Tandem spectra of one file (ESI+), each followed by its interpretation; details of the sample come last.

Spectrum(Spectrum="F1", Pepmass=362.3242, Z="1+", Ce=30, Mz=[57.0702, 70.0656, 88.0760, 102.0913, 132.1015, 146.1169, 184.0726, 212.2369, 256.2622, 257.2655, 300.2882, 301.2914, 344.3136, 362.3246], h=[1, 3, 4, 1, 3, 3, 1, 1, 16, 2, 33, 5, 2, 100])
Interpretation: Ion C20H44NO4+, likely [M+H]+ of C20H43NO4; structure open. (p = 0.83). RT = 615 s.
Structure candidates for C20H43NO4 [M+H]+, most likely first: CCCCCCCCCCCCN(CCOCCO)CCOCCO 36%; not listed 64%
Fragment ions: 70.0656 C4H8N+; 88.0760 C4H10NO+; 132.1015 C6H14NO2+; 146.1169 C7H16NO2+; 256.2622 C16H34NO+; 300.2882 C18H38NO2+ (C2H6O2 lost); 362.3246 C20H44NO4+ (precursor)

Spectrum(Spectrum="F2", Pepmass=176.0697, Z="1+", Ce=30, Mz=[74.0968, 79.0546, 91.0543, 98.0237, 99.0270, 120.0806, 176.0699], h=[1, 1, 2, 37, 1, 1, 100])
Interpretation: The ion is C10H10NO2+. May be an in-source fragment. (p = 0.99). RT = 618 s.
Fragment ions: 91.0543 C7H7+ (C3H3NO2 lost); 98.0237 C4H4NO2+ (C6H6 lost); 176.0699 C10H10NO2+ (precursor)

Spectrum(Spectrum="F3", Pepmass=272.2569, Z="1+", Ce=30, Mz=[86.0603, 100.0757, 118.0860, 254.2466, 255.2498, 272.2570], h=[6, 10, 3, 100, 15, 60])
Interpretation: Ion C16H34NO2+, likely [M+H]+ of C16H33NO2; structure open. (p = 0.81). RT = 618 s.
Structure candidates for C16H33NO2 [M+H]+, most likely first: CCCCCCCCCCCCN1CCOC(O)C1 (in silico) 11%; not listed 89%
Fragment ions: 86.0603 C4H8NO+; 100.0757 C5H10NO+; 254.2466 C16H32NO+ (H2O lost); 272.2570 C16H34NO2+ (precursor)

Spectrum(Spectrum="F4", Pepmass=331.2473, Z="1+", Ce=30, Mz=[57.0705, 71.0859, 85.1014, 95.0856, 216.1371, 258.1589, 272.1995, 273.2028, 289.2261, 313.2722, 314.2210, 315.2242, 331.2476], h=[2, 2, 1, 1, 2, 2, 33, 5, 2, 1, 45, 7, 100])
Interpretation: Formula only (level 4): C19H30N4O, [M+H]+. RT = 619 s.
Fragment ions: 57.0705 C4H9+; 216.1371 C14H18NO+; 289.2261 C18H29N2O+ (CH2N2 lost); 314.2210 C19H28N3O+ (NH3 lost); 331.2476 C19H31N4O+ (precursor)

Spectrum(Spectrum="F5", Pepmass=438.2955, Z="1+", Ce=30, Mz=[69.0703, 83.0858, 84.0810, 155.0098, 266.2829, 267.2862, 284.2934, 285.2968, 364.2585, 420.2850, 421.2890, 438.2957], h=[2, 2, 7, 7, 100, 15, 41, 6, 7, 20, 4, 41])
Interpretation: [M+H]+ of LPE O-16:1, C21H44NO6P; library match, given at the level the spectrum supports. Double-bond position and branching are not determined. RT = 620 s.
Fragment ions: 83.0858 C6H11+; 84.0810 C5H10N+; 155.0098 C3H8O5P+; 266.2829 C18H36N+; 284.2934 C18H38NO+; 438.2957 C21H45NO6P+ (precursor)

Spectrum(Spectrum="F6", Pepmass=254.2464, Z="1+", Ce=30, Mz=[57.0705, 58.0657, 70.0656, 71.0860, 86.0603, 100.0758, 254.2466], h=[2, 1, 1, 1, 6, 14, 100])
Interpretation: The ion is C16H32NO+. (p = 0.99). RT = 620 s.
Fragment ions: 57.0705 C4H9+; 58.0657 C3H8N+; 70.0656 C4H8N+; 71.0860 C5H11+; 86.0603 C4H8NO+; 100.0758 C5H10NO+; 254.2466 C16H32NO+ (precursor)

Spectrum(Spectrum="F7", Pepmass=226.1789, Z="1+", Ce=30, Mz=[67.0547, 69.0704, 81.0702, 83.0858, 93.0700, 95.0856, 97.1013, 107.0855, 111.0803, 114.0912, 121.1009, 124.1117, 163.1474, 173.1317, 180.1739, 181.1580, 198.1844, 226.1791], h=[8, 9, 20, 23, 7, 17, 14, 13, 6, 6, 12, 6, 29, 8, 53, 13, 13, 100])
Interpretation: The ion is C13H24NO2+. (p = 1.00). RT = 621 s.
Fragment ions: 67.0547 C5H7+; 69.0704 C5H9+; 81.0702 C6H9+; 83.0858 C6H11+; 93.0700 C7H9+; 95.0856 C7H11+; 97.1013 C7H13+; 107.0855 C8H11+; 111.0803 C7H11O+; 114.0912 C6H12NO+; 121.1009 C9H13+; 124.1117 C8H14N+; 163.1474 C12H19+ (CH5NO2 lost); 173.1317 C13H17+ (2 H2O + NH3 lost); 180.1739 C12H22N+ (CH2O2 lost); 181.1580 C12H21O+ (CH3NO lost); 198.1844 C12H24NO+ (CO lost); 226.1791 C13H24NO2+ (precursor)

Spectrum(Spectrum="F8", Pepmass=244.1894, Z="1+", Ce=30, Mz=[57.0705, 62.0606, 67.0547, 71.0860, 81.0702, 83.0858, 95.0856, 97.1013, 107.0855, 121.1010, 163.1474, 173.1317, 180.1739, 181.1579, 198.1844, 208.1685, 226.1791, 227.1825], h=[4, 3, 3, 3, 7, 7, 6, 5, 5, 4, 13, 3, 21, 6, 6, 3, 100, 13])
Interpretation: Ion C13H26NO3+, likely [M+H]+ of C13H25NO3; structure open. Class: Fatty Acyls. (p = 0.98). RT = 621 s.
Structure candidates for C13H25NO3 [M+H]+, most likely first: 13-amino-13-oxotridecanoic acid, NC(=O)CCCCCCCCCCCC(=O)O (in silico) 21%; not listed 79%
Fragment ions: 57.0705 C4H9+; 81.0702 C6H9+; 83.0858 C6H11+; 95.0856 C7H11+; 97.1013 C7H13+; 107.0855 C8H11+; 163.1474 C12H19+ (CH7NO3 lost); 180.1739 C12H22N+ (CH2O2 + H2O lost); 181.1579 C12H21O+ (CH5NO2 lost); 198.1844 C12H24NO+ (CH2O2 lost); 226.1791 C13H24NO2+ (H2O lost)

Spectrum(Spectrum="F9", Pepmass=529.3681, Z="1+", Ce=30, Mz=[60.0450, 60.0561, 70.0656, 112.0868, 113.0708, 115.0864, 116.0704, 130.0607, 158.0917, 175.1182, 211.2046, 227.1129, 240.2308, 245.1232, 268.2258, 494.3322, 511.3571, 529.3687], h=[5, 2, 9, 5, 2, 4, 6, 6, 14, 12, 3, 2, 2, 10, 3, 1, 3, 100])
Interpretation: Ion C25H49N6O6+, likely [M+H]+ of C25H48N6O6; structure open. (p = 0.93). RT = 621 s.
Structure candidates for C25H48N6O6 [M+H]+, most likely first: CCCCCCCCCCCCCC(=O)NCC(=O)NC(CO)C(=O)NC(CCCNC(=N)N)C(=O)O (in silico) 22%; not listed 78%
Fragment ions: 60.0450 C2H6NO+; 70.0656 C4H8N+; 112.0868 C5H10N3+; 113.0708 C5H9N2O+; 115.0864 C5H11N2O+; 116.0704 C5H10NO2+; 130.0607 C4H8N3O2+; 158.0917 C6H12N3O2+; 175.1182 C6H15N4O2+; 211.2046 C14H27O+; 227.1129 C9H15N4O3+; 245.1232 C9H17N4O4+; 268.2258 C16H30NO2+; 494.3322 C25H44N5O5+ (H2O + NH3 lost); 529.3687 C25H49N6O6+ (precursor)

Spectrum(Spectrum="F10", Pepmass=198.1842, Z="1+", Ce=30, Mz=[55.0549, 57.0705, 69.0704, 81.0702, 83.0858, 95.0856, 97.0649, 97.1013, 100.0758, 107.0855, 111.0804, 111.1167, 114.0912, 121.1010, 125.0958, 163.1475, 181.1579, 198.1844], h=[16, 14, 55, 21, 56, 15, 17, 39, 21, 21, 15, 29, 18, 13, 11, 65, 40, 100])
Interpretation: The ion is C12H24NO+. (p = 1.00). RT = 622 s.
Fragment ions: 55.0549 C4H7+; 57.0705 C4H9+; 69.0704 C5H9+; 81.0702 C6H9+; 83.0858 C6H11+; 95.0856 C7H11+; 97.0649 C6H9O+; 97.1013 C7H13+; 100.0758 C5H10NO+ (C7H14 lost); 107.0855 C8H11+ (C4H13NO lost); 111.0804 C7H11O+ (C5H13N lost); 111.1167 C8H15+ (C4H9NO lost); 114.0912 C6H12NO+ (C6H12 lost); 121.1010 C9H13+ (C3H11NO lost); 125.0958 C8H13O+ (C4H11N lost); 163.1475 C12H19+ (H2O + NH3 lost); 181.1579 C12H21O+ (NH3 lost); 198.1844 C12H24NO+ (precursor)

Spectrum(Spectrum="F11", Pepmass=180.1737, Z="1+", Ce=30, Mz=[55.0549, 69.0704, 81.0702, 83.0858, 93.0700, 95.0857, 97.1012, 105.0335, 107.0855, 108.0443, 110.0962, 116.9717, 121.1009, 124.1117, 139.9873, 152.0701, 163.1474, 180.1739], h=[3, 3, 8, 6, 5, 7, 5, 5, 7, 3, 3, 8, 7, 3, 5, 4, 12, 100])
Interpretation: The ion is C12H22N+. May be an in-source fragment. (p = 1.00). RT = 622 s.
Fragment ions: 55.0549 C4H7+; 69.0704 C5H9+; 81.0702 C6H9+ (C6H13N lost); 83.0858 C6H11+ (C6H11N lost); 93.0700 C7H9+ (C5H13N lost); 95.0857 C7H11+ (C5H11N lost); 97.1012 C7H13+ (C5H9N lost); 107.0855 C8H11+ (C4H11N lost); 110.0962 C7H12N+ (C5H10 lost); 121.1009 C9H13+ (C3H9N lost); 124.1117 C8H14N+ (C4H8 lost); 163.1474 C12H19+ (NH3 lost); 180.1739 C12H22N+ (precursor)

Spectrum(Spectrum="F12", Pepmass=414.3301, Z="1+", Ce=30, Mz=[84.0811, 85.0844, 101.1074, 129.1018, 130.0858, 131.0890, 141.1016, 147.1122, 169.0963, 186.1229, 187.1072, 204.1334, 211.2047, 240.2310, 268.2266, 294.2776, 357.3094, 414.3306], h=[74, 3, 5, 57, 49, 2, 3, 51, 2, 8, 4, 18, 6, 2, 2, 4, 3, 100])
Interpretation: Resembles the [M+H]+ spectrum of Lys-C14:0 (CCCCCCCCCCCCCC(=O)NC(CCCCN)C(=O)O, m/z 357.3112); the precursor differs by +C2H3NO. Formula C22H43N3O4, [M+H]+. The link is tentative. RT = 625 s.
Fragment ions: 84.0811 C5H10N+; 101.1074 C5H13N2+; 129.1018 C6H13N2O+; 130.0858 C6H12NO2+; 141.1016 C7H13N2O+; 147.1122 C6H15N2O2+; 169.0963 C8H13N2O2+; 186.1229 C8H16N3O2+; 187.1072 C8H15N2O3+; 204.1334 C8H18N3O3+; 294.2776 C19H36NO+; 357.3094 C20H41N2O3+ (C2H3NO lost); 414.3306 C22H44N3O4+ (precursor)

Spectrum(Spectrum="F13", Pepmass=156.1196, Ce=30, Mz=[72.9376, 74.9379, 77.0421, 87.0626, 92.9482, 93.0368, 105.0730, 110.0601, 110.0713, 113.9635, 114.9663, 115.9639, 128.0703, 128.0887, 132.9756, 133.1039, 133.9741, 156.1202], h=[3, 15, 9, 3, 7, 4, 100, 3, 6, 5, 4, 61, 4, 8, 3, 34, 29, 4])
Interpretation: No annotation. RT = 628 s

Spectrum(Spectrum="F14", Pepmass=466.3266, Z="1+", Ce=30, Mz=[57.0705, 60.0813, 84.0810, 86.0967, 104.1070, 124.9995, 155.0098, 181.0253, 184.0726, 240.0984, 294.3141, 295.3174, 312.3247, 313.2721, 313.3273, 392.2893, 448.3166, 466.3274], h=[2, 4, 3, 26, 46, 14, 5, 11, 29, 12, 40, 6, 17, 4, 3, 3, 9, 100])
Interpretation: The ion is C23H49NO6P+. (p = 0.98). RT = 631 s.
Fragment ions: 57.0705 C4H9+; 60.0813 C3H10N+; 84.0810 C5H10N+; 86.0967 C5H12N+; 104.1070 C5H14NO+; 124.9995 C2H6O4P+; 155.0098 C3H8O5P+; 181.0253 C5H10O5P+; 184.0726 C5H15NO4P+; 240.0984 C8H19NO5P+; 294.3141 C20H40N+; 312.3247 C20H42NO+; 448.3166 C23H47NO5P+ (H2O lost); 466.3274 C23H49NO6P+ (precursor)

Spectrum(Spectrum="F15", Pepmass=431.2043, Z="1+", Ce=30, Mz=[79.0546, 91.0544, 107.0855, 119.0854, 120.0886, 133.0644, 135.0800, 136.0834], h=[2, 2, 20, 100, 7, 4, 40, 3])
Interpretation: The ion is C24H31O7+. (p = 0.98). RT = 636 s.
Fragment ions: 107.0855 C8H11+; 119.0854 C9H11+; 133.0644 C9H9O+; 135.0800 C9H11O+

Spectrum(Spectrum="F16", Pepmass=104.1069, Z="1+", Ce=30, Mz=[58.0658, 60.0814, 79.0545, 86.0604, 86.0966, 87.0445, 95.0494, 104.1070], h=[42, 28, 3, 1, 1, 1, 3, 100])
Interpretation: The ion is C5H14NO+. Class: Organonitrogen compounds. May be an in-source fragment. (p = 1.00). RT = 639 s.
Fragment ions: 58.0658 C3H8N+ (C2H6O lost); 60.0814 C3H10N+ (C2H4O lost); 104.1070 C5H14NO+ (precursor)

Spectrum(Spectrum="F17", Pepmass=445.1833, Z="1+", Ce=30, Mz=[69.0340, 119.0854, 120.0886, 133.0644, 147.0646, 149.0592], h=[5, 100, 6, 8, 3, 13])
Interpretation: Ion C24H29O8+, likely [M+H]+ of C24H28O8; structure open. (p = 0.76). RT = 639 s.
Fragment ions: 69.0340 C4H5O+; 119.0854 C9H11+; 133.0644 C9H9O+; 149.0592 C9H9O2+

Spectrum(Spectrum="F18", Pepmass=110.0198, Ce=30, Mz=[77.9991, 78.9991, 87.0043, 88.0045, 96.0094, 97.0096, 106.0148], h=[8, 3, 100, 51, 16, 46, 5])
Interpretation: Unknown. RT = 641 s

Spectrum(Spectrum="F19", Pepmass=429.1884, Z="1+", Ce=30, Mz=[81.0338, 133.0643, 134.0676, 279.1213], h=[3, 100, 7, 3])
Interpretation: Ion formula probably C24H29O7+. (p = 0.88). RT = 645 s.
Fragment ions: 133.0643 C9H9O+

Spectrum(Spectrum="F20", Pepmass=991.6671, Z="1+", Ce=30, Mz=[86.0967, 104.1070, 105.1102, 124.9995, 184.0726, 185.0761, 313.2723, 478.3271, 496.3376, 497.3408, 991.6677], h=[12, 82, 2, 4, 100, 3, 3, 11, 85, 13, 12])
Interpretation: The ion is C48H101N2O14P2+. (p = 0.98). RT = 649 s.
Fragment ions: 86.0967 C5H12N+; 104.1070 C5H14NO+; 184.0726 C5H15NO4P+; 478.3271 C24H49NO6P+; 991.6677 C48H101N2O14P2+ (precursor)

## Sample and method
Sample origin: Homo sapiens
Genotype: SIRT3 knockdown (shSIRT3)
Treatment: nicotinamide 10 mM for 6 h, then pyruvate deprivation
Time: 72 h pyruvate deprivation
Strain: RKO
Method: positive mode, HSS T3 reversed phase
Material: colorectal cancer cells
Data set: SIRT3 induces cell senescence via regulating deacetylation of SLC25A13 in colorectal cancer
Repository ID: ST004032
